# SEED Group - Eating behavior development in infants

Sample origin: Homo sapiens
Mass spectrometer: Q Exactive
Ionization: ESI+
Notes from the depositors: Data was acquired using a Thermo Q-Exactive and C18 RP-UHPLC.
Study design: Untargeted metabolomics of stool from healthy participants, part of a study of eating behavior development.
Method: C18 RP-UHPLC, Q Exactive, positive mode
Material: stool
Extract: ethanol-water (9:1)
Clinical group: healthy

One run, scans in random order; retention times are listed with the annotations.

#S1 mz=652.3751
VERY STRONG: [89.0598 [C4H9O2+]	133.0860]
MEDIUM: [87.0442 [C4H7O2+]	177.1122 [C8H17O4+]	503.3066 [C22H47O12+]]
WEAK: [73.0650	90.0631	107.0704	131.0704	134.0893	175.0965	221.1385	239.1485	283.1742	327.2002	447.3488	459.2790	504.3092]
Assignment: Ion C27H58NO16+, likely [M+NH4]+ of C27H54O16; structure open. Class: Organooxygen compounds. Eluted at 2.8 min.
Ranked candidates for C27H54O16 [M+NH4]+: OCCOCCOCCOCCOCCOCCOCCOCCOCCOCCOCCOC1OCC(O)C(O)C1O (in silico) 0.13 | OCCOCCOCCOCCOCCOCCOCCOCCOCCOCCOCCOC1OC(CO)C(O)C1O (in silico) 0.03 | COC(=O)C(O)C(O)COCCOCCOCCOCCOCCOCCOCCOCCOCCOCCOCCO (in silico) 0.03 | not listed 0.81

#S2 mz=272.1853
VERY STRONG: [58.0656 [C3H8N+]	272.1855 [C14H26NO4+ (precursor)]]
STRONG: [123.1168 [C9H15+]]
MEDIUM: [81.0701 [C6H9+]	84.0809 [C5H10N+]	84.9598	115.0390 [C5H7O3+]	140.1433 [C9H18N+]]
WEAK: [95.0854 [C7H11+]	115.0754 [C6H11O2+]	172.1330	174.8999	192.9107	210.9216	220.9047	227.0594	248.9010	266.9111]
Assignment: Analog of 2,2,6,6-Tetramethyl-4-piperidinyl methacrylate (C=C(C)C(=O)OC1CC(C)(C)NC(C)(C)C1); mass difference +46.0055, +CH2O2. 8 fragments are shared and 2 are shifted. Likely C14H25NO4, observed as [M+H]+. The scaffold is a hypothesis. Eluted at 2.3 min.

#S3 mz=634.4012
VERY STRONG: [89.0597 [C4H9O2+]	115.0754 [C6H11O2+]]
STRONG: [73.0286 [C3H5O2+]	87.0441 [C4H7O2+]	133.0859]
MEDIUM: [113.0597 [C6H9O2+]	131.0704 [C6H11O3+]	159.1018 [C8H15O3+]	177.1120 [C8H17O4+]]
WEAK: [71.0493 [C4H7O+]	73.0650 [C4H9O+]	90.0629	117.0908 [C6H13O2+]	188.1040	211.0913	233.1029	447.3478	594.3204]
Assignment: Ion C28H60NO14+, likely [M+NH4]+ of C28H56O14; structure open. Eluted at 3.5 min.
Ranked candidates for C28H56O14 [M+NH4]+: C=COCCOCCOCCOCCOCCOCCOCCOCCOCCOCCOCCOCCOCCO (in silico) 0.09 | OCCOCCOCCOCCOCCOCCOCC=CCOCCOCCOCCOCCOCCOCCO (in silico) 0.04 | CCCC(=O)OCCOCCOCCOCCOCCOCCOCCOCCOCCOCCOCCOCCO 0.04 | not listed 0.83

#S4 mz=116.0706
VERY STRONG: [70.0654 [C4H8N+ pyrrolinium (proline/pyrrolidine immonium)]]
STRONG: [116.0706 [C5H10NO2+ (precursor)]]
WEAK: [58.0656	71.0686]
Assignment: Proline, O=C(O)C1CCCN1; C5H9NO2, [M+H]+. No standard was run. Eluted at 0.3 min.
Ranked candidates for C5H9NO2 [M+H]+: Proline, O=C(O)C1CCCN1 0.93 | not listed 0.07

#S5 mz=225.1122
VERY STRONG: [119.0856 [C9H11+]]
STRONG: [133.1012	137.0961 [C9H13O+ (loss of C3H4O3)]	161.0962 [C11H13O+ (loss of CH2O2 + H2O)]	165.0911 [C10H13O2+ (loss of C2H4O2)]	179.1067 [C11H15O2+ (loss of CH2O2)]]
MEDIUM: [91.0542 [C7H7+]	117.0699 [C9H9+]	120.0889	125.0598 [C7H9O2+]	147.0804 [C10H11O+ (loss of C2H6O3)]	189.0910 [C12H13O2+ (loss of 2 H2O)]]
WEAK: [105.0699	107.0856	143.0855	184.9693	207.1013 [C12H15O3+ (loss of H2O)]	225.1091]
Assignment: Ion C12H17O4+, likely [M+H]+ of C12H16O4; structure open. Eluted at 2.7 min.

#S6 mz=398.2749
VERY STRONG: [143.1068 [C8H15O2+]]
MEDIUM: [73.0288 [C3H5O2+]	81.0701 [C6H9+]	89.0598 [C4H9O2+]	133.0857]
WEAK: [59.0497 [C3H7O+]	70.0655	83.0858	87.0442	93.0701 [C7H9+]	95.0856 [C7H11+]	107.0856 [C8H11+]	109.1012	121.0319	144.1105	159.1170 [C12H15+]	339.1783	381.3123]
Assignment: Ion C18H40NO8+, likely [M+NH4]+ of C18H36O8; structure open. Eluted at 4.4 min.

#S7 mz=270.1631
VERY STRONG: [131.0638 [C5H11N2S+]]
STRONG: [56.0500 [C3H6N+]	99.0917 [C5H11N2+]	100.0757 [C5H10NO+]	125.0056 [C6H5OS+]	225.1056 [C11H17N2OS+ (loss of C2H7N)]	270.1632 [C13H24N3OS+ (precursor)]]
MEDIUM: [84.9598	98.0838	102.0371 [C4H8NS+]	110.0966 [C7H12N+]	124.0757 [C7H10NO+]	130.0563	138.0914 [C8H12NO+]	170.0637 [C8H12NOS+]	176.0489	219.0179]
WEAK: [153.0371 [C8H9OS+]]
Assignment: Ion C13H24N3OS+, likely [M+H]+ of C13H23N3OS; structure open. Class: Organonitrogen compounds. Eluted at 1.7 min.
Ranked candidates for C13H23N3OS [M+H]+: C=C(NC)NCCSCc1ccc(CN(C)C)o1 0.32 | not listed 0.68

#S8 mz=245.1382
VERY STRONG: [121.1012 [C9H13+]]
STRONG: [163.1119 [C11H15O+ (loss of CH6O4)]	191.1067 [C12H15O2+ (loss of 3 H2O)]]
MEDIUM: [119.0856 [C9H11+]	149.0963 [C10H13O+ (loss of C2H8O4)]	181.1225 [C11H17O2+ (loss of CH2O2 + H2O)]	209.1173 [C12H17O3+ (loss of 2 H2O)]	227.1280 [C12H19O4+ (loss of H2O)]]
WEAK: [81.0700	86.0965	94.0414	102.0914	122.1045	131.0855	135.1168 [C10H15+]	145.1011	167.1070	180.1102]
Assignment: Ion C12H21O5+, likely [M+H]+ of C12H20O5; structure open. Eluted at 2.7 min.

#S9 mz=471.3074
VERY STRONG: [471.3086 [C27H44NaO5+ (precursor)]]
STRONG: [143.1068 [C8H15O2+]]
MEDIUM: [89.0598	133.0859]
WEAK: [55.0548 [C4H7+]	67.0546 [C5H7+]	73.0287 [C3H5O2+]	81.0700 [C6H9+]	87.0441 [C4H7O2+]	93.0699 [C7H9+]	95.0854 [C7H11+]	109.1012 [C8H13+]	144.1101	171.1386 [C10H19O2+]	177.1124	216.1235	329.1062	349.1700]
Assignment: Composition C27H44NaO5+; not identified further. This ion alone may not settle the call. Eluted at 4.4 min.

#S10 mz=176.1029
VERY STRONG: [60.0561	70.0654 [C4H8N+]	88.0393 [C3H6NO2+ (loss of C3H8N2O)]	99.0804	116.0706 [C5H10NO2+ (loss of CH4N2O)]	130.0858	159.0763 [C6H11N2O3+ (loss of NH3)]]
STRONG: [84.0445 [C4H6NO+ (loss of C2H8N2O2)]	87.0441 [C4H7O2+ (loss of C2H7N3O)]	98.0601 [C5H8NO+ (loss of CH6N2O2)]	112.0757	113.0710 [C5H9N2O+ (loss of CH5NO2)]	114.0550 [C5H8NO2+ (loss of CH6N2O)]	130.0969 [C5H12N3O+ (loss of CH2O2)]	130.1226	134.0447	158.0803	176.1031 [C6H14N3O3+ (precursor)]]
Assignment: Composition C6H14N3O3+; not identified further. This ion alone may not settle the call. Eluted at 0.4 min.

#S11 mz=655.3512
VERY STRONG: [655.3518 [C28H56NaO15+ (precursor)]]
STRONG: [89.0598 [C4H9O2+]]
MEDIUM: [133.0860]
WEAK: [71.0495 [C4H7O+]	73.0651	87.0442 [C4H7O2+]	90.0630	109.0048	112.0402	135.0206	153.0311	177.1118 [C8H17O4+]	179.0471	187.1325 [C10H19O3+]	241.0828	418.2084	447.3460	595.3282 [C26H52NaO13+ (loss of C2H4O2)]]
Assignment: Ion C28H56NaO15+, likely [M+Na]+ of C28H56O15; structure open. This ion alone may not settle the call. Eluted at 3.4 min.

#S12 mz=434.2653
VERY STRONG: [434.2657 [C23H36N3O5+ (precursor)]]
STRONG: [86.0965 [C5H12N+]	89.0598	168.1020 [C9H14NO2+]	194.1050 [C10H14N2O2+•]	263.1752 [C15H23N2O2+]	291.1699 [C16H23N2O3+]	309.1801 [C16H25N2O4+]]
MEDIUM: [55.0547 [C4H7+]	83.0857 [C6H11+]	108.0808 [C7H10N+]	126.0915 [C7H12NO+]	133.0861	150.0914 [C9H12NO+]	180.1020 [C10H14NO2+]	303.1699 [C17H23N2O3+]	321.1805 [C17H25N2O4+]	416.2545 [C23H34N3O4+ (loss of H2O)]]
Assignment: Composition C23H36N3O5+; not identified further. Eluted at 3.8 min.

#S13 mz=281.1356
VERY STRONG: [221.1151 [C11H18NaO3+ (loss of C2H4O2)]	234.9514	281.1359 [C13H22NaO5+ (precursor)]]
STRONG: [139.1118 [C9H15O+]	257.9675]
MEDIUM: [81.0700 [C6H9+]	121.1012 [C9H13+]]
WEAK: [57.0339	83.0105 [C2H4NaO2+]	93.0698	95.0856 [C7H11+]	199.1330 [C11H19O3+ (loss of C2H3NaO2)]	216.9526	221.1507	222.1185	235.9510	252.9621	258.9676]
Assignment: Ion C13H22NaO5+, likely [M+Na]+ of C13H22O5; structure open. This ion alone may not settle the call. Eluted at 4.2 min.

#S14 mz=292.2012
VERY STRONG: [72.0811 [C4H10N+]	147.0443 [C9H7O2+]	176.1072 [C11H14NO+]	204.1022 [C12H14NO2+ (loss of C4H12N2)]	292.2011 [C16H26N3O2+ (precursor)]]
STRONG: [70.0655 [C4H8N+]	100.0756 [C5H10NO+]	155.1180 [C8H15N2O+]	232.9283	250.9375	275.1758 [C16H23N2O2+ (loss of NH3)]]
MEDIUM: [84.9597	125.0232	171.1497 [C9H19N2O+]	188.0712	221.1289 [C12H17N2O2+ (loss of C4H9N)]	247.1451 [C14H19N2O2+ (loss of C2H7N)]	275.1496]
Assignment: Composition C16H26N3O2+; not identified further. Eluted at 2.0 min.

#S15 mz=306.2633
VERY STRONG: [306.2632 [C16H36NO4+ (precursor)]]
STRONG: [200.2008 [C12H26NO+]	244.2271 [C14H30NO2+ (loss of C2H6O2)]]
MEDIUM: [70.0654 [C4H8N+]	88.0757 [C4H10NO+]]
WEAK: [57.0703	81.0701	84.0809	86.0965	102.0914 [C5H12NO+]	126.0913	132.1020 [C6H14NO2+]	146.1175 [C7H16NO2+]	156.1748 [C10H22N+]	180.1015	201.2041	245.2295	288.2526 [C16H34NO3+ (loss of H2O)]]
Assignment: Composition C16H36NO4+; not identified further. Eluted at 3.7 min.

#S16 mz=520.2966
VERY STRONG: [89.0598 [C4H9O2+]	133.0860]
STRONG: [177.1122 [C8H17O4+]	371.2278 [C16H35O9+]]
WEAK: [73.0287	73.0652	87.0442 [C4H7O2+]	90.0630	107.0702	131.0704	134.0891	221.1384	239.1491	283.1747	327.2011	372.2316	447.3459]
Assignment: Ion C21H46NO13+, likely [M+NH4]+ of C21H42O13; structure open. Class: Organooxygen compounds. Eluted at 2.5 min.
Ranked candidates for C21H42O13 [M+NH4]+: OCCOCCOCCOCCOCCOCCOCCOCCOC1OCC(O)C(O)C1O (in silico) 0.10 | OCCOCCOCCOCCOCCOCCOCCOCCOC1OC(CO)C(O)C1O (in silico) 0.05 | not listed 0.85

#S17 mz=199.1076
VERY STRONG: [163.0867 [C9H11N2O+ (loss of 2 H2O)]	181.0972 [C9H13N2O2+ (loss of H2O)]	199.1078 [C9H15N2O3+ (precursor)]]
STRONG: [135.0916 [C8H11N2+ (loss of CH2O2 + H2O)]	171.0878	176.9807]
MEDIUM: [70.0654 [C4H8N+]	86.0965 [C5H12N+]	114.0663	121.0761 [C7H9N2+ (loss of C2H6O3)]	126.0437	128.0706 [C6H10NO2+ (loss of C3H5NO)]	151.0867 [C8H11N2O+ (loss of CH4O2)]	153.1022 [C8H13N2O+ (loss of CH2O2)]	154.0862 [C8H12NO2+ (loss of CH3NO)]	156.0643	162.0551	182.0810 [C9H12NO3+ (loss of NH3)]]
Assignment: Ion C9H15N2O3+, likely [M+H]+ of C9H14N2O3; structure open. Eluted at 0.4 min.
Ranked candidates for C9H14N2O3 [M+H]+: 2-Methyl-3-(2',3',4'-trihydroxybutyl)pyrazine, Cc1nccnc1CC(O)C(O)CO 0.26 | 4-(6-methylpyrazin-2-yl)butane-1,2,3-triol, Cc1cncc(CC(O)C(O)CO)n1 0.13 | not listed 0.61

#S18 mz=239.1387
VERY STRONG: [89.0598	175.1231 [C11H15N2+ (loss of CH2O2 + H2O)]	221.1292 [C12H17N2O2+ (loss of H2O)]]
STRONG: [133.0859	134.0966 [C9H12N+]]
MEDIUM: [84.0809 [C5H10N+]	84.9599	91.0542 [C7H7+]	107.0605 [C6H7N2+]	148.1121 [C10H14N+ (loss of C2H5NO3)]	181.0836	197.1285 [C10H17N2O2+ (loss of C2H2O)]	211.1441 [C11H19N2O2+ (loss of CO)]	216.9508	222.1328	225.0873	234.9615	239.1410 [C12H19N2O3+ (precursor)]]
Assignment: Ion C12H19N2O3+, likely [M+H]+ of C12H18N2O3; structure open. Eluted at 2.3 min.

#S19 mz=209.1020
VERY STRONG: [87.0441 [C4H7O2+]	103.0390 [C4H7O3+]]
STRONG: [59.0496 [C3H7O+]	89.0598 [C4H9O2+]	163.0968 [C7H15O4+ (loss of CH2O2)]]
MEDIUM: [77.0599 [C3H9O2+]	103.0753 [C5H11O2+]	107.0702 [C4H11O3+]	114.0914	133.0859	150.0550]
WEAK: [70.0654	84.0809	102.0549	112.0756	123.0917	186.0608	192.0649]
Assignment: Composition C8H17O6+; not identified further. Eluted at 0.4 min.

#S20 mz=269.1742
VERY STRONG: [233.1537 [C15H21O2+ (loss of 2 H2O)]	269.1744 [C15H25O4+ (precursor)]]
STRONG: [81.0700 [C6H9+]	93.0699 [C7H9+]	95.0855 [C7H11+]	107.0855 [C8H11+]	133.1012	135.0804 [C9H11O+]	151.1118	173.1325 [C13H17+ (loss of C2H8O4)]	179.1067	187.1482 [C14H19+ (loss of CH6O4)]	191.1429 [C13H19O+ (loss of C2H6O3)]	193.1224	215.1433 [C15H19O+ (loss of 3 H2O)]	251.1640 [C15H23O3+ (loss of H2O)]]
MEDIUM: [109.1012 [C8H13+]	175.1118 [C12H15O+ (loss of C3H10O3)]]
Assignment: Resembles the [M+H]+ spectrum of Verrucarol (CC1=CC2OC3CC(O)C(C)(C2(CO)CC1)C31CO1, m/z 267.1591); the precursor differs by +H2. 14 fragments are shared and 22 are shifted. Likely C15H24O4, observed as [M+H]+. The scaffold is a hypothesis. Eluted at 2.2 min.

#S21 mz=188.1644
VERY STRONG: [62.0605 [C2H8NO+]]
STRONG: [57.0704 [C4H9+]]
MEDIUM: [84.9598	127.1118 [C8H15O+ (loss of C2H7NO)]	170.1540 [C10H20NO+ (loss of H2O)]	171.1380 [C10H19O2+ (loss of NH3)]	188.1646 [C10H22NO2+ (precursor)]]
WEAK: [56.9652	63.0637	67.0546	86.0965	88.9526	109.1013 [C8H13+ (loss of C2H9NO2)]	125.9863	142.1592	143.9970	144.0619	145.1337]
Assignment: Ion C10H22NO2+, likely [M+H]+ of C10H21NO2; structure open. Eluted at 3.8 min.
Ranked candidates for C10H21NO2 [M+H]+: NAE 8:0, CCCCCCCC(=O)NCCO 0.44 | not listed 0.56

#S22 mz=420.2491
VERY STRONG: [420.2496 [C22H34N3O5+ (precursor)]]
STRONG: [72.0811 [C4H10N+]	168.1020 [C9H14NO2+]	194.1049 [C10H14N2O2+•]	249.1596 [C14H21N2O2+]	277.1542 [C15H21N2O3+]	295.1646 [C15H23N2O4+]	321.1807 [C17H25N2O4+ (loss of C5H9NO)]]
MEDIUM: [55.0547 [C4H7+]	83.0856 [C6H11+]	89.0597	108.0807 [C7H10N+]	126.0914 [C7H12NO+]	150.0914 [C9H12NO+]	180.1018 [C10H14NO2+]	303.1695 [C17H23N2O3+]	374.2443 [C21H32N3O3+ (loss of CH2O2)]]
WEAK: [134.0963 [C9H12N+]]
Assignment: Composition C22H34N3O5+; not identified further. Eluted at 3.5 min.

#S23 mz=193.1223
VERY STRONG: [133.1012]
STRONG: [147.1169 [C11H15+ (loss of CH2O2)]]
MEDIUM: [56.9658	84.9598	91.0542 [C7H7+]	98.0601	105.0699 [C8H9+ (loss of C4H8O2)]	107.0856 [C8H11+ (loss of C4H6O2)]	119.0857 [C9H11+ (loss of C3H6O2)]	120.0809	131.0856 [C10H11+ (loss of C2H6O2)]	134.1044	165.1274 [C11H17O+ (loss of CO)]	175.1116 [C12H15O+ (loss of H2O)]	193.1212 [C12H17O2+ (precursor)]]
WEAK: [135.0441 [C8H7O2+ (loss of C4H10)]	151.1116 [C10H15O+ (loss of C2H2O)]	152.0704]
Assignment: Composition C12H17O2+; not identified further. Eluted at 2.6 min.

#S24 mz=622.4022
VERY STRONG: [89.0598 [C4H9O2+]	133.0860]
MEDIUM: [87.0442 [C4H7O2+]	103.0390 [C4H7O3+]	177.1122 [C8H17O4+]]
WEAK: [73.0651	90.0630	107.0703	117.0909	131.0704 [C6H11O3+]	134.0893	147.0653	175.0967	191.0914	221.1385	447.3468	591.3586	622.4014 [C27H60NO14+ (precursor)]]
Assignment: Ion C27H60NO14+, likely [M+NH4]+ of C27H56O14; structure open. Class: Organooxygen compounds. Eluted at 3.0 min.
Ranked candidates for C27H56O14 [M+NH4]+: COCCOCCOCCOCCOCCOCCOCCOCCOCCOCCOCCOCCOCCO 0.30 | CC(O)COCCOCCOCCOCCOCCOCCOCCOCCOCCOCCOCCOCCO (in silico) 0.04 | not listed 0.66

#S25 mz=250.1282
VERY STRONG: [186.1125 [C9H16NO3+ (loss of CH2O2 + H2O)]	214.1074 [C10H16NO4+ (loss of 2 H2O)]	232.1180 [C10H18NO5+ (loss of H2O)]]
STRONG: [72.0810	168.1020 [C9H14NO2+ (loss of CH6O4)]	204.1231 [C9H18NO4+ (loss of CH2O2)]]
MEDIUM: [84.0809 [C5H10N+]	114.0662	118.0863	131.0576	150.0914 [C9H12NO+]	196.0968 [C10H14NO3+ (loss of 3 H2O)]	250.1293 [C10H20NO6+ (precursor)]]
WEAK: [86.0965 [C5H12N+]	114.0914 [C6H12NO+]	130.0862 [C6H12NO2+]	187.1163	233.1216]
Assignment: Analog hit: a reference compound | CC(C)CC(NC(C=O)C(O)C(O)C(O)CO)C(=O)O | [M+H]+ | delta -44.0262 | -C2H4O. (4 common, 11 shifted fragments) Ion C10H20NO6+, neutral C10H19NO6. The link is tentative. Eluted at 0.4 min.

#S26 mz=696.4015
VERY STRONG: [89.0598 [C4H9O2+]	133.0860]
MEDIUM: [87.0442 [C4H7O2+]	177.1123 [C8H17O4+]	547.3327 [C24H51O13+]]
WEAK: [73.0285	90.0631	117.0911	131.0703 [C6H11O3+]	134.0891	175.0961	221.1374	283.1757	447.3502]
Assignment: Ion C29H62NO17+, likely [M+NH4]+ of C29H58O17; structure open. Class: Organooxygen compounds. Eluted at 2.9 min.
Ranked candidates for C29H58O17 [M+NH4]+: OCCOCCOCCOCCOCCOCCOCCOCCOCCOCCOCCOCCOC1OCC(O)C(O)C1O (in silico) 0.14 | OCCOCCOCCOCCOCCOCCOCCOCCOCCOCCOCCOCCOC1OC(CO)C(O)C1O (in silico) 0.04 | not listed 0.82

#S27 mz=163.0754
VERY STRONG: [117.0699 [C9H9+ (loss of CH2O2)]	145.0648 [C10H9O+ (loss of H2O)]]
MEDIUM: [56.9653	97.9914	123.0202	146.0682	163.0753 [C10H11O2+ (precursor)]]
WEAK: [84.9598	91.0541	98.9754	100.0243	105.0334	114.0150	115.0543 [C9H7+ (loss of CH4O2)]	116.0019	116.9860	118.0732	140.0298]
Assignment: Ion C10H11O2+, likely [M+H]+ of C10H10O2; structure open. Eluted at 3.9 min.

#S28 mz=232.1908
VERY STRONG: [186.1853 [C11H24NO+ (loss of CH2O2)]	232.1909 [C12H26NO3+ (precursor)]]
STRONG: [88.0758 [C4H10NO+]]
MEDIUM: [57.0704 [C4H9+]	74.0603 [C3H8NO+]	84.9598	120.0656 [C4H10NO3+]	214.1803 [C12H24NO2+ (loss of H2O)]]
WEAK: [56.0500 [C3H6N+]	56.9652	71.0858 [C5H11+]	93.0699 [C7H9+]	95.0855 [C7H11+]	102.0549 [C4H8NO2+]	158.9281	176.9388	204.9332	208.9551]
Assignment: Ion C12H26NO3+, likely [M+H]+ of C12H25NO3; structure open. Class: Carboxylic acids and derivatives. Eluted at 3.4 min.
Ranked candidates for C12H25NO3 [M+H]+: CCCCCCCCN(CCO)CC(=O)O (in silico) 0.15 | not listed 0.85

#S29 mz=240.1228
VERY STRONG: [240.1225 [C12H18NO4+ (precursor)]]
STRONG: [89.0598 [C4H9O2+]	90.0550 [C3H8NO2+]	140.0342 [C6H6NO3+]]
MEDIUM: [70.0655 [C4H8N+]	84.0808 [C5H10N+]	101.0596 [C5H9O2+]	110.0601 [C6H8NO+]	130.0973	133.0859	149.1074	194.0803 [C10H12NO3+ (loss of C2H6O)]	195.1235]
WEAK: [84.9598	86.0966 [C5H12N+]	112.0869	130.0863 [C6H12NO2+]	222.0726]
Assignment: Best ion formula, uncertain: C12H18NO4+. Eluted at 0.3 min.
